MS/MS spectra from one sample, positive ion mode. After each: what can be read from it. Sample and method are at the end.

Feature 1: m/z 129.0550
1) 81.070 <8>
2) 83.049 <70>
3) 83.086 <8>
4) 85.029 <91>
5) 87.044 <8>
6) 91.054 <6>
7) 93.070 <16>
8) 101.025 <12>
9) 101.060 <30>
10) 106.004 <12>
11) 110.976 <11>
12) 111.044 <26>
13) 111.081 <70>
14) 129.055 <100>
The ion is C6H9O3+. Retention 0.5 min.
Assigned peaks: 83.049: C5H7O+ (loss of CH2O2); 85.029: C4H5O2+ (loss of C2H4O); 87.044: C4H7O2+ (loss of C2H2O); 101.060: C5H9O2+ (loss of CO); 111.044: C6H7O2+ (loss of H2O); 129.055: C6H9O3+ (precursor)

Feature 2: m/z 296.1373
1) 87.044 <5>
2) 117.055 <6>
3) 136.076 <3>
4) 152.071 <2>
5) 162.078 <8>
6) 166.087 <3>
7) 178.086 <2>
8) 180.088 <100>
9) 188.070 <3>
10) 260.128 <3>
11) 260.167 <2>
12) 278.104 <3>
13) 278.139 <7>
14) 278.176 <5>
Ion C12H18N5O4+, likely [M+H]+ of C12H17N5O4; structure open. Class: Purine nucleosides. Retention 0.5 min.
Assigned peaks: 87.044: C4H7O2+; 117.055: C5H9O3+; 162.078: C7H8N5+; 180.088: C7H10N5O+

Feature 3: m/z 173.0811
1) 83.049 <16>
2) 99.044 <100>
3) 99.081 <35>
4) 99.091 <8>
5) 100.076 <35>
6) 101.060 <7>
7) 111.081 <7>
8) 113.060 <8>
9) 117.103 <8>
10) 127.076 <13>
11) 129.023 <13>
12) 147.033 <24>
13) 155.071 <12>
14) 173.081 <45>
The ion is C8H13O4+. Retention 0.5 min.
Assigned peaks: 83.049: C5H7O+ (loss of C3H6O3); 99.044: C5H7O2+ (loss of C3H6O2); 99.081: C6H11O+ (loss of C2H2O3); 101.060: C5H9O2+ (loss of C3H4O2); 111.081: C7H11O+ (loss of CH2O3); 113.060: C6H9O2+ (loss of C2H4O2); 127.076: C7H11O2+ (loss of CH2O2); 155.071: C8H11O3+ (loss of H2O); 173.081: C8H13O4+ (precursor)

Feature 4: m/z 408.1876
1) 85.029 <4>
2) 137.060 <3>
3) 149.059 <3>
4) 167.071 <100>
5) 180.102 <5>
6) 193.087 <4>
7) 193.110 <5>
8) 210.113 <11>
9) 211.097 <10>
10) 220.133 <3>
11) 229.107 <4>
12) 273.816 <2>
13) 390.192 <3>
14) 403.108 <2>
Ion C17H30NO10+, likely [M+NH4]+ of C17H26O10; structure open. Retention 0.6 min.
Candidates for C17H26O10 [M+NH4]+, with the chance of each: COc1cc(CC(O)CO)cc(OC)c1OC1OC(CO)C(O)C(O)C1O, p=0.52; Todatriol glucoside, COc1cc(CC(O)COC2OC(CO)C(O)C(O)C2O)cc(O)c1OC, p=0.10; COc1cc(CC(O)COC2OC(CO)C(O)C(O)C2O)cc(OC)c1O, p=0.06; something else, p=0.32
Assigned peaks: 167.071: C9H11O3+; 180.102: C10H14NO2+; 193.087: C11H13O3+; 210.113: C11H16NO3+; 211.097: C11H15O4+; 229.107: C11H17O5+

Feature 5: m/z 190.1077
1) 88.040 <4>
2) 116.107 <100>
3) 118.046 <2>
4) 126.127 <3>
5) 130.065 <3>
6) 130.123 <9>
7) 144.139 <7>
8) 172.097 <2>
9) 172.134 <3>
Best ion formula, uncertain: C8H16NO4+. Class: Carboxylic acids and derivatives. Retention 0.9 min.
Assigned peaks: 116.107: C6H14NO+ (loss of C2H2O3)

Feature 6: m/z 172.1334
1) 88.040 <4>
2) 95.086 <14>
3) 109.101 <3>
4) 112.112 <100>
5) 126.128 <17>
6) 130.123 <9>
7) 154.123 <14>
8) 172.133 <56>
The ion is C9H18NO2+. Retention 1.8 min.
Assigned peaks: 95.086: C7H11+ (loss of C2H7NO2); 112.112: C7H14N+ (loss of C2H4O2); 126.128: C8H16N+ (loss of CH2O2); 130.123: C7H16NO+ (loss of C2H2O); 154.123: C9H16NO+ (loss of H2O); 172.133: C9H18NO2+ (precursor)

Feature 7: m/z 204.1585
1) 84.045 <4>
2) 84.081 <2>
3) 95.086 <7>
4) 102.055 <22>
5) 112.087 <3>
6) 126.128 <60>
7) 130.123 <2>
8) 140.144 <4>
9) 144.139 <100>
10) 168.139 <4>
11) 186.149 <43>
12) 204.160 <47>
Ion C10H22NO3+, likely [M+H]+ of C10H21NO3; structure open. Class: Carboxylic acids and derivatives. Retention 1.9 min.
Assigned peaks: 95.086: C7H11+; 102.055: C4H8NO2+; 126.128: C8H16N+ (loss of C2H6O3); 144.139: C8H18NO+ (loss of C2H4O2); 168.139: C10H18NO+ (loss of 2 H2O); 186.149: C10H20NO2+ (loss of H2O); 204.160: C10H22NO3+ (precursor)

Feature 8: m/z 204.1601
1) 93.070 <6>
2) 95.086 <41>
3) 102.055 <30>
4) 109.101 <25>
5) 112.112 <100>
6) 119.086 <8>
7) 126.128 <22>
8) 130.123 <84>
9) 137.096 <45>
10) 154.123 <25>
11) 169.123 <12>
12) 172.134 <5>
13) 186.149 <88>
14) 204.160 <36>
The ion is C10H22NO3+. Retention 2.6 min.
Assigned peaks: 93.070: C7H9+; 95.086: C7H11+; 102.055: C4H8NO2+; 109.101: C8H13+ (loss of C2H9NO3); 112.112: C7H14N+ (loss of C3H8O3); 119.086: C9H11+ (loss of CH11NO3); 126.128: C8H16N+ (loss of C2H6O3); 130.123: C7H16NO+ (loss of C3H6O2); 137.096: C9H13O+ (loss of CH9NO2); 154.123: C9H16NO+ (loss of CH6O2); 169.123: C10H17O2+ (loss of H2O + NH3); 172.134: C9H18NO2+ (loss of CH4O); 186.149: C10H20NO2+ (loss of H2O); 204.160: C10H22NO3+ (precursor)

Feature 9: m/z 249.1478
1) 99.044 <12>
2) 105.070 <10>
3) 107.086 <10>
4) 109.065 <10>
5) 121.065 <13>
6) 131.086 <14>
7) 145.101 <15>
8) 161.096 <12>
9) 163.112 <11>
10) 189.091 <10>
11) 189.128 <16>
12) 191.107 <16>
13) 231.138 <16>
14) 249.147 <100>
No annotation. Retention 3.4 min.

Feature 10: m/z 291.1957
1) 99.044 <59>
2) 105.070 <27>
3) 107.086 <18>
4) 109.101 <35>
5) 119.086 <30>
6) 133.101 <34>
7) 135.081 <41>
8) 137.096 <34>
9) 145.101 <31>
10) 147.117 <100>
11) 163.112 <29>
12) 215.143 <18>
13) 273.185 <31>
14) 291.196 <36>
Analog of nandrolone (CC12CCC3C4=C(CCC3C1CCC2O)CC(=O)CC4); mass difference +15.9949, +O. (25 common, 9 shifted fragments) Ion C18H27O3+, neutral C18H26O3. The link is tentative. Retention 3.6 min.
Assigned peaks: 99.044: C5H7O2+; 105.070: C8H9+; 107.086: C8H11+; 109.101: C8H13+; 119.086: C9H11+; 137.096: C9H13O+; 145.101: C11H13+; 147.117: C11H15+; 163.112: C11H15O+; 215.143: C15H19O+ (loss of C3H8O2); 273.185: C18H25O2+ (loss of H2O); 291.196: C18H27O3+ (precursor)

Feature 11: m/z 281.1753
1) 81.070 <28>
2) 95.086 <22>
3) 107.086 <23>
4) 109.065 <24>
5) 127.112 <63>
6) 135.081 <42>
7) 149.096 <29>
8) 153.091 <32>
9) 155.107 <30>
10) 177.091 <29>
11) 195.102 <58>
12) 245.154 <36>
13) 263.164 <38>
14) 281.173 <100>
Not annotated. Retention 3.8 min.

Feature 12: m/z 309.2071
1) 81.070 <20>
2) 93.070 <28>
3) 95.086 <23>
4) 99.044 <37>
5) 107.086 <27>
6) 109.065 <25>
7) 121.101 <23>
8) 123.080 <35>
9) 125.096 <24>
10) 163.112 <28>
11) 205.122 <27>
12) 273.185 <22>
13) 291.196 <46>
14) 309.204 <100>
Not annotated. Retention 4.0 min.

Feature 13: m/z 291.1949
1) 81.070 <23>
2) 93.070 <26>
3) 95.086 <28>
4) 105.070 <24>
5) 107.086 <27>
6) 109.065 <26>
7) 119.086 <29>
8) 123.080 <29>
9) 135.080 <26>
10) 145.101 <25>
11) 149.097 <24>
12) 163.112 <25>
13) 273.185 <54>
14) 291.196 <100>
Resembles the [M+H]+ spectrum of 8-[3-oxo-2-[(E)-pent-2-enyl]cyclopenten-1-yl]octanoic acid (CCC=CCC1=C(CCCCCCCC(=O)O)CCC1=O, m/z 293.2111); the precursor differs by -H2. (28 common, 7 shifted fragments) Formula C18H26O3, [M+H]+. Likely change: two fewer hydrogens (one more ring or double bond). The link is tentative. Retention 4.3 min.
Assigned peaks: 81.070: C6H9+; 93.070: C7H9+; 95.086: C7H11+; 105.070: C8H9+; 107.086: C8H11+; 109.065: C7H9O+; 119.086: C9H11+; 145.101: C11H13+; 149.097: C10H13O+; 163.112: C11H15O+; 273.185: C18H25O2+ (loss of H2O); 291.196: C18H27O3+ (precursor)

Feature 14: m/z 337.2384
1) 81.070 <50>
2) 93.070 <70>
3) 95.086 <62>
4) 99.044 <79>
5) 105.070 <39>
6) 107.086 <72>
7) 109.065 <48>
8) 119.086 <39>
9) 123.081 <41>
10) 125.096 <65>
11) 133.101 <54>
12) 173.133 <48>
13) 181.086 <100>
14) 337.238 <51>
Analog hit: FA 18:2;O3 | [M+H-2H2O]+ | delta +44.0262 | +C2H4O. (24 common, 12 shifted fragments) That gives C20H33O4+. The scaffold is a hypothesis. Retention 4.4 min.
Assigned peaks: 81.070: C6H9+; 93.070: C7H9+; 95.086: C7H11+; 99.044: C5H7O2+; 105.070: C8H9+; 107.086: C8H11+; 109.065: C7H9O+; 119.086: C9H11+; 173.133: C13H17+; 337.238: C20H33O4+ (precursor)

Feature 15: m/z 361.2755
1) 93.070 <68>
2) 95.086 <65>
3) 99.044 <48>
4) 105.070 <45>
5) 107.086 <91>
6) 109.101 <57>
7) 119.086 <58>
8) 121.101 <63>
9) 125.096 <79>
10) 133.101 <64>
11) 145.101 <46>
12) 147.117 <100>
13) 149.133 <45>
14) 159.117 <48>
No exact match. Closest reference: Dihydrotestosterone, CC12CCC3C(CCC4CC(=O)CCC43C)C1CCC2O ([M+H]+ 291.2319), shifted by +70.0419 (+C4H6O). (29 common, 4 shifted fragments) So [M+H]+ of C23H36O3. The scaffold is a hypothesis. Retention 4.6 min.
Assigned peaks: 93.070: C7H9+; 95.086: C7H11+; 105.070: C8H9+; 107.086: C8H11+; 109.101: C8H13+; 119.086: C9H11+; 145.101: C11H13+; 147.117: C11H15+; 149.133: C11H17+; 159.117: C12H15+

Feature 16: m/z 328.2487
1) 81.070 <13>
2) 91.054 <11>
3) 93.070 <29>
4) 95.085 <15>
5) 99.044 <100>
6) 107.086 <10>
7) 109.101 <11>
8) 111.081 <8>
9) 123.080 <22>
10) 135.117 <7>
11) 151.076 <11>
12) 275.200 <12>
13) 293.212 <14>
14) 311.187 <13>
Ion C18H34NO4+, likely [M+NH4]+ of C18H30O4; structure open. Retention 4.8 min.
Assigned peaks: 81.070: C6H9+; 91.054: C7H7+; 93.070: C7H9+; 95.085: C7H11+; 99.044: C5H7O2+; 107.086: C8H11+; 109.101: C8H13+; 111.081: C7H11O+; 135.117: C10H15+; 151.076: C9H11O2+; 275.200: C18H27O2+ (loss of 2 H2O + NH3); 293.212: C18H29O3+ (loss of H2O + NH3)

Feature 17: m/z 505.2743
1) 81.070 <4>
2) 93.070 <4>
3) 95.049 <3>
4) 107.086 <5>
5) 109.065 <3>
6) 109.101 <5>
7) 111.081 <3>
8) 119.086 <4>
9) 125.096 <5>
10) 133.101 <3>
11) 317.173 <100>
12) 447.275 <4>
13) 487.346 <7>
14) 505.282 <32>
No confident match or formula. Retention 5.2 min.

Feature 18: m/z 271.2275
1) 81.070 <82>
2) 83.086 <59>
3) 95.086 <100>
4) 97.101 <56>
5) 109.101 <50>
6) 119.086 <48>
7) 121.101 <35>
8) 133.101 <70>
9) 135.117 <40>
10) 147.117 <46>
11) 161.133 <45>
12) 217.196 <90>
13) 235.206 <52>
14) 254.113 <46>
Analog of 12-Hydroxy lauric acid (O=C(O)CCCCCCCCCCCO); mass difference +54.0470, +C4H6. 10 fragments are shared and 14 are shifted. Formula C16H30O3, [M+H]+. The scaffold is a hypothesis. Retention 5.5 min.
Assigned peaks: 81.070: C6H9+; 83.086: C6H11+; 95.086: C7H11+; 97.101: C7H13+; 109.101: C8H13+; 135.117: C10H15+; 147.117: C11H15+; 217.196: C16H25+ (loss of 3 H2O); 235.206: C16H27O+ (loss of 2 H2O)

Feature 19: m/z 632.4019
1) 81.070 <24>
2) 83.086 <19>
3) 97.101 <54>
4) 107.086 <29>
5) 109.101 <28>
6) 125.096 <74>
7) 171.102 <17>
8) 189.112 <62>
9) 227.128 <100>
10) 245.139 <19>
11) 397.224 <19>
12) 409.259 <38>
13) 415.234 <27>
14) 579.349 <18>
Ion C32H58NO11+, likely [M+NH4]+ of C32H54O11; structure open. Retention 5.6 min.
Assigned peaks: 81.070: C6H9+; 83.086: C6H11+; 97.101: C7H13+; 107.086: C8H11+; 109.101: C8H13+; 171.102: C9H15O3+; 189.112: C9H17O4+; 227.128: C12H19O4+; 245.139: C12H21O5+; 397.224: C21H33O7+; 409.259: C23H37O6+; 415.234: C21H35O8+

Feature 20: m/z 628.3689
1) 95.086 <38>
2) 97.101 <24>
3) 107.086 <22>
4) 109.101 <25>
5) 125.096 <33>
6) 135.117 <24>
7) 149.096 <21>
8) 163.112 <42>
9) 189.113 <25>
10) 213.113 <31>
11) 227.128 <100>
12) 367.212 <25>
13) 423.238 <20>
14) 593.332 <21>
The ion is C30H55NNaO11+. This ion alone may not settle the call. Retention 5.8 min.
Assigned peaks: 95.086: C7H11+; 97.101: C7H13+; 107.086: C8H11+; 109.101: C8H13+; 135.117: C10H15+; 149.096: C10H13O+; 163.112: C11H15O+; 189.113: C9H17O4+; 213.113: C11H17O4+; 227.128: C12H19O4+; 367.212: C20H31O6+; 423.238: C21H36NaO7+

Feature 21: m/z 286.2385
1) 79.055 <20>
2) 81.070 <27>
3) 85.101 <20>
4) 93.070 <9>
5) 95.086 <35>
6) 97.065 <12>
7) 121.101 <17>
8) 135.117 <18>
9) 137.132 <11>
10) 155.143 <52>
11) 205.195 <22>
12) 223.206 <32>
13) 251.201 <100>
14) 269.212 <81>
The ion is C16H32NO3+. Retention 6.1 min.
Assigned peaks: 79.055: C6H7+; 81.070: C6H9+; 85.101: C6H13+; 93.070: C7H9+; 95.086: C7H11+; 97.065: C6H9O+; 135.117: C10H15+; 137.132: C10H17+; 155.143: C10H19O+; 205.195: C15H25+ (loss of CH7NO3); 223.206: C15H27O+ (loss of CH5NO2); 251.201: C16H27O2+ (loss of H2O + NH3); 269.212: C16H29O3+ (loss of NH3)

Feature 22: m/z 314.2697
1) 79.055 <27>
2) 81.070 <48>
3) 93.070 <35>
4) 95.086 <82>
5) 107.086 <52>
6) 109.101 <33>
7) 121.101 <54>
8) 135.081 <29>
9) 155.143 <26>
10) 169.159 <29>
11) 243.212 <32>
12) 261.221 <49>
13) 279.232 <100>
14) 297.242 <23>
Ion C18H36NO3+, likely [M+NH4]+ of C18H32O3; structure open. Retention 6.5 min.
Assigned peaks: 79.055: C6H7+; 81.070: C6H9+; 93.070: C7H9+; 95.086: C7H11+; 107.086: C8H11+; 109.101: C8H13+; 155.143: C10H19O+; 169.159: C11H21O+; 243.212: C18H27+ (loss of H9NO3); 261.221: C18H29O+ (loss of 2 H2O + NH3); 279.232: C18H31O2+ (loss of H2O + NH3); 297.242: C18H33O3+ (loss of NH3)

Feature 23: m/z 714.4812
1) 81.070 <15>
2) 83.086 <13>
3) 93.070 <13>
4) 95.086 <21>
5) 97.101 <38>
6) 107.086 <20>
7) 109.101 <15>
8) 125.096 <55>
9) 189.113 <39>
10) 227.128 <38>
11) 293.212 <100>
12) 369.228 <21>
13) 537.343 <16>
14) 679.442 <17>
Ion C38H68NO11+, likely [M+NH4]+ of C38H64O11; structure open. Retention 6.7 min.
Assigned peaks: 81.070: C6H9+; 83.086: C6H11+; 93.070: C7H9+; 95.086: C7H11+; 97.101: C7H13+; 107.086: C8H11+; 109.101: C8H13+; 189.113: C9H17O4+; 227.128: C12H19O4+; 293.212: C18H29O3+; 369.228: C20H33O6+; 537.343: C30H49O8+; 679.442: C38H63O10+ (loss of H2O + NH3)

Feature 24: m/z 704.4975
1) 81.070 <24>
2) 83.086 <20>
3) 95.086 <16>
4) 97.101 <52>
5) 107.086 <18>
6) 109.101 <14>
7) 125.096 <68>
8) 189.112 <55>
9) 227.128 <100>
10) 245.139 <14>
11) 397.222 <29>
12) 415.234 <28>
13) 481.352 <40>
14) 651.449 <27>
Ion C37H70NO11+, likely [M+NH4]+ of C37H66O11; structure open. Retention 6.8 min.
Assigned peaks: 81.070: C6H9+; 83.086: C6H11+; 95.086: C7H11+; 97.101: C7H13+; 107.086: C8H11+; 109.101: C8H13+; 189.112: C9H17O4+; 227.128: C12H19O4+; 245.139: C12H21O5+; 415.234: C21H35O8+; 481.352: C28H49O6+; 651.449: C37H63O9+ (loss of 2 H2O + NH3)

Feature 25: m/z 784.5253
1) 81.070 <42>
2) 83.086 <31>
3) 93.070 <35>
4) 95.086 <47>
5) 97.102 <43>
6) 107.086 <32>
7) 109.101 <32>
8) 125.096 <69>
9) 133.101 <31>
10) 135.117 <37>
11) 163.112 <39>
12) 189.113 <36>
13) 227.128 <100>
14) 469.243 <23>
Ion C42H74NO12+, likely [M+NH4]+ of C42H70O12; structure open. Retention 7.1 min.
Assigned peaks: 81.070: C6H9+; 83.086: C6H11+; 93.070: C7H9+; 95.086: C7H11+; 97.102: C7H13+; 107.086: C8H11+; 109.101: C8H13+; 135.117: C10H15+; 163.112: C11H15O+; 189.113: C9H17O4+; 227.128: C12H19O4+; 469.243: C24H37O9+

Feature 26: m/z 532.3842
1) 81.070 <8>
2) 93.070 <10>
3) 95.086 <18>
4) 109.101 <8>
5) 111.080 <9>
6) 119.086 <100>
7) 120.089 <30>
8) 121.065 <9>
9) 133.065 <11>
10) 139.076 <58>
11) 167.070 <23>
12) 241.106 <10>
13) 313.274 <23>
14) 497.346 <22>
Ion C28H54NO8+, likely [M+NH4]+ of C28H50O8; structure open. Retention 7.4 min.
Assigned peaks: 81.070: C6H9+; 93.070: C7H9+; 95.086: C7H11+; 109.101: C8H13+; 111.080: C7H11O+; 119.086: C9H11+; 121.065: C8H9O+; 133.065: C9H9O+; 139.076: C8H11O2+; 167.070: C9H11O3+; 241.106: C12H17O5+; 313.274: C19H37O3+

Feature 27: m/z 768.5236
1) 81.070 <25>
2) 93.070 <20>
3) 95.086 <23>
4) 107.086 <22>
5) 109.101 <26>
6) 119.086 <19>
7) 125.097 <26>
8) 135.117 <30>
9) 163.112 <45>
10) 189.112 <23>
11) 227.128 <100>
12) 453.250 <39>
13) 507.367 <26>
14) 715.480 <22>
Ion C42H74NO11+, likely [M+NH4]+ of C42H70O11; structure open. Retention 7.4 min.
Assigned peaks: 81.070: C6H9+; 93.070: C7H9+; 95.086: C7H11+; 107.086: C8H11+; 109.101: C8H13+; 119.086: C9H11+; 135.117: C10H15+; 163.112: C11H15O+; 189.112: C9H17O4+; 227.128: C12H19O4+; 453.250: C24H37O8+; 507.367: C30H51O6+; 715.480: C42H67O9+ (loss of 2 H2O + NH3)

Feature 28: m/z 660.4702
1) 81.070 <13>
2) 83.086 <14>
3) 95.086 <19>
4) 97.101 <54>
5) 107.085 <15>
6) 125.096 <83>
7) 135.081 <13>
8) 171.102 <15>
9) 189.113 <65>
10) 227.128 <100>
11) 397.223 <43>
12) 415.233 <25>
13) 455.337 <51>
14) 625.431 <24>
Ion C35H66NO10+, likely [M+NH4]+ of C35H62O10; structure open. Retention 7.7 min.
Assigned peaks: 81.070: C6H9+; 83.086: C6H11+; 95.086: C7H11+; 97.101: C7H13+; 107.085: C8H11+; 171.102: C9H15O3+; 189.113: C9H17O4+; 227.128: C12H19O4+; 415.233: C21H35O8+; 455.337: C26H47O6+; 625.431: C35H61O9+ (loss of H2O + NH3)

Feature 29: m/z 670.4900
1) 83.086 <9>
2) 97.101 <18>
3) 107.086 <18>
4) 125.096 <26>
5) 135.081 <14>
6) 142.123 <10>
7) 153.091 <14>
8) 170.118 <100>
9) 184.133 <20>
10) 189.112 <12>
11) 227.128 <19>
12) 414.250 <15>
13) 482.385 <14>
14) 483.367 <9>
Ion C37H68NO9+, likely [M+H]+ of C37H67NO9; structure open. Class: Glycerolipids. Retention 7.9 min.
Assigned peaks: 83.086: C6H11+; 97.101: C7H13+; 107.086: C8H11+; 142.123: C8H16NO+; 153.091: C9H13O2+; 170.118: C9H16NO2+; 184.133: C10H18NO2+; 189.112: C9H17O4+; 227.128: C12H19O4+; 414.250: C21H36NO7+; 482.385: C28H52NO5+; 483.367: C28H51O6+

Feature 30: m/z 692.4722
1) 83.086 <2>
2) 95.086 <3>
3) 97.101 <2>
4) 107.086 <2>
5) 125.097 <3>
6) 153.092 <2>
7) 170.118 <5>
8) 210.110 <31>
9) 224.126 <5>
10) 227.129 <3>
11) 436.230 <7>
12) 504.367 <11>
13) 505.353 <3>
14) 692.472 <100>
Ion C37H67NNaO9+, likely [M+Na]+ of C37H67NO9; structure open. Class: Glycerolipids. Retention 7.9 min.
Candidates for C37H67NO9 [M+Na]+, with the chance of each: CCCCCCCCCCCCCCCC(=O)OCC(COC(=O)CCCCCCCC(N)=O)OC(=O)CCCCCCCC(=O)O (in silico), p=0.13; something else, p=0.87
Assigned peaks: 83.086: C6H11+; 95.086: C7H11+; 97.101: C7H13+; 107.086: C8H11+; 153.092: C9H13O2+; 170.118: C9H16NO2+; 210.110: C9H17NNaO3+; 224.126: C10H19NNaO3+; 227.129: C12H19O4+; 436.230: C21H35NNaO7+; 505.353: C30H49O6+; 692.472: C37H67NNaO9+ (precursor)

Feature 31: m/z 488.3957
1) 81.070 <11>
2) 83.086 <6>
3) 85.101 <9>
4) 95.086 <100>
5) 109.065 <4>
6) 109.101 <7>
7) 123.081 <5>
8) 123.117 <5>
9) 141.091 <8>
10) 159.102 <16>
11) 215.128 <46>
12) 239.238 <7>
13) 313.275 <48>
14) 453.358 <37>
The ion is C27H54NO6+. Class: Glycerolipids. Retention 8.0 min.
Assigned peaks: 81.070: C6H9+; 83.086: C6H11+; 85.101: C6H13+; 95.086: C7H11+; 109.065: C7H9O+; 109.101: C8H13+; 123.117: C9H15+; 141.091: C8H13O2+; 159.102: C8H15O3+; 215.128: C11H19O4+; 239.238: C16H31O+; 313.275: C19H37O3+; 453.358: C27H49O5+ (loss of H2O + NH3)

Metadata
Species named by the depositors: Homo sapiens
Mass spectrometer: Q Exactive
Extract: ethanol
Material: surface swab
Setting: house
Title: Homechem LCMS data
